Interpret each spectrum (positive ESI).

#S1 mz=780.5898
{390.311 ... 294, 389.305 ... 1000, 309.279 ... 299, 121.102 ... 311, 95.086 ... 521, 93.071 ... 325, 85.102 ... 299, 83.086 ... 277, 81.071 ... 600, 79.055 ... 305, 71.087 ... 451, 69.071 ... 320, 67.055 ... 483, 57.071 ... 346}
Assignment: The ion is C45H83NO7P+. Likely class: Glycerophospholipids. tR 16.9 min.
Assigned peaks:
389.305 C25H41O3+
309.279 C20H37O2+
121.102 C9H13+
95.086 C7H11+
93.071 C7H9+
85.102 C6H13+
83.086 C6H11+
81.071 C6H9+
79.055 C6H7+
71.087 C5H11+
69.071 C5H9+
67.055 C5H7+
57.071 C4H9+

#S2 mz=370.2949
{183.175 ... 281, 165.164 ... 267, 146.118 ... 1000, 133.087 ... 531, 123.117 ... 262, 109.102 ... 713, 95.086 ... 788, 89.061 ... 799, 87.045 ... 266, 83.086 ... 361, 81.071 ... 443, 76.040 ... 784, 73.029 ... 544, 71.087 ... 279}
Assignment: The ion is C21H40NO4+. tR 16.9 min.
Assigned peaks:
183.175 C12H23O+
165.164 C12H21+
146.118 C7H16NO2+
123.117 C9H15+
109.102 C8H13+
95.086 C7H11+
87.045 C4H7O2+
83.086 C6H11+
81.071 C6H9+
76.040 C2H6NO2+
73.029 C3H5O2+
71.087 C5H11+

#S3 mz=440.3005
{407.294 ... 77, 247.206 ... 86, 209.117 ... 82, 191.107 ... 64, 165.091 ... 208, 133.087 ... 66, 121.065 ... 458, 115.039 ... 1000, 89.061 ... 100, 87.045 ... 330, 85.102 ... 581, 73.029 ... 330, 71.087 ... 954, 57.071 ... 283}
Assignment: Likely formula C24H38O6 ([M+NH4]+, ion C24H42NO6+). tR 16.9 min.
Assigned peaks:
247.206 C17H27O+
209.117 C12H17O3+
191.107 C12H15O2+
165.091 C10H13O2+
121.065 C8H9O+
115.039 C5H7O3+
87.045 C4H7O2+
85.102 C6H13+
73.029 C3H5O2+
71.087 C5H11+
57.071 C4H9+

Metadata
Source: Fusarium fujikuroi
Instrument: Q Exactive
Medium: high-nitrogen ICI medium (60 mM NH4NO3)
Material: culture extract
Treatment: unconditioned medium control
Title: Fusarium
Keywords: Co-Culture 10% ICI 100% ICI
